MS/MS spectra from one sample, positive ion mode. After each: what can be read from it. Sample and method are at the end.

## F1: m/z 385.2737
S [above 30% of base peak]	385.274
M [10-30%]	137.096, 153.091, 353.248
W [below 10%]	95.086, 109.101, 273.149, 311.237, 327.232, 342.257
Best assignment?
Composition C25H37O3+; not identified further. RT 685 s.
Annotated peaks: 95.086 C7H11+; 109.101 C8H13+; 137.096 C9H13O+; 153.091 C9H13O2+; 273.149 C17H21O3+; 311.237 C22H31O+; 327.232 C22H31O2+; 353.248 C24H33O2+; 385.274 precursor

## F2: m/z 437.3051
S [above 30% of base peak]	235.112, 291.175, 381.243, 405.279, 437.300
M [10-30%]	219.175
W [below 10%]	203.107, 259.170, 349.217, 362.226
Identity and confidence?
Composition C29H41O3+; not identified further. RT 704 s.
Annotated peaks: 203.107 C13H15O2+; 219.175 C15H23O+; 235.112 C17H15O+; 259.170 C17H23O2+; 291.175 C21H23O+; 349.217 C24H29O2+; 381.243 C25H33O3+; 405.279 C28H37O2+; 437.300 precursor

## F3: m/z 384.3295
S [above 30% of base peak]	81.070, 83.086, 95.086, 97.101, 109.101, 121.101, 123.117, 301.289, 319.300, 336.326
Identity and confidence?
Likely formula C23H45NOS ([M+H]+, ion C23H46NOS+). RT 719 s.
Annotated peaks: 81.070 C6H9+; 83.086 C6H11+; 95.086 C7H11+; 97.101 C7H13+; 109.101 C8H13+; 121.101 C9H13+; 123.117 C9H15+; 301.289 C22H37+; 319.300 C22H39O+; 336.326 C22H42NO+

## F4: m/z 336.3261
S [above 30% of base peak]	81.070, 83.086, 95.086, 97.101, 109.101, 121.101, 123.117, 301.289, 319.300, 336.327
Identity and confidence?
Composition C22H42NO+; not identified further. RT 719 s.
Annotated peaks: 81.070 C6H9+; 83.086 C6H11+; 95.086 C7H11+; 97.101 C7H13+; 109.101 C8H13+; 121.101 C9H13+; 123.117 C9H15+; 301.289 C22H37+; 319.300 C22H39O+; 336.327 precursor

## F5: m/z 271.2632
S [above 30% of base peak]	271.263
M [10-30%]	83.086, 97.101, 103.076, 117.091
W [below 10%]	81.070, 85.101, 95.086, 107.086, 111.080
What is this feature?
Likely formula C17H34O2 ([M+H]+, ion C17H35O2+). RT 733 s.
Annotated peaks: 81.070 C6H9+; 83.086 C6H11+; 85.101 C6H13+; 95.086 C7H11+; 97.101 C7H13+; 103.076 C5H11O2+; 107.086 C8H11+; 111.080 C7H11O+; 117.091 C6H13O2+; 271.263 precursor

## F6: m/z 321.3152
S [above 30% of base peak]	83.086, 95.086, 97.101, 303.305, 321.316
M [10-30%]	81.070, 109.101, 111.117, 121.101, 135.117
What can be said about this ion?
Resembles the [M+H-H2O]+ spectrum of FA 18:1 (m/z 265.2526); the precursor differs by +C4H8. Ion formula C22H41O+. Likely change: C4H8 more (longer chain). The link is tentative. RT 754 s.
Annotated peaks: 81.070 C6H9+; 83.086 C6H11+; 95.086 C7H11+; 97.101 C7H13+; 109.101 C8H13+; 111.117 C8H15+; 121.101 C9H13+; 135.117 C10H15+; 303.305 C22H39+; 321.316 precursor

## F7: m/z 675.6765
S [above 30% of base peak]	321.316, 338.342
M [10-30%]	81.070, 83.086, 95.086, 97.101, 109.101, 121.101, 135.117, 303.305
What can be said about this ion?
Composition C44H87N2O2+; not identified further. Likely class: Fatty Acyls. RT 755 s.
Annotated peaks: 81.070 C6H9+; 83.086 C6H11+; 95.086 C7H11+; 97.101 C7H13+; 109.101 C8H13+; 121.101 C9H13+; 135.117 C10H15+; 303.305 C22H39+; 321.316 C22H41O+; 338.342 C22H44NO+

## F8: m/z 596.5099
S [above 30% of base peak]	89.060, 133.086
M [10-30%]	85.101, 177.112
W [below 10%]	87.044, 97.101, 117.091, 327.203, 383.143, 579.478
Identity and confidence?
Likely formula C32H66O8 ([M+NH4]+, ion C32H70NO8+). Likely class: Organooxygen compounds. RT 757 s.
Structure candidates for C32H66O8 [M+NH4]+, most likely first: CCCCCCCCCCCCCCCCCCOCCOCCOCCOCCOCCOCCOCCO 0.51; other 0.49
Annotated peaks: 85.101 C6H13+; 87.044 C4H7O2+; 97.101 C7H13+; 117.091 C6H13O2+

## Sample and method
Source given for the study: environmental samples
Mass spectrometer: Q Exactive
Sample: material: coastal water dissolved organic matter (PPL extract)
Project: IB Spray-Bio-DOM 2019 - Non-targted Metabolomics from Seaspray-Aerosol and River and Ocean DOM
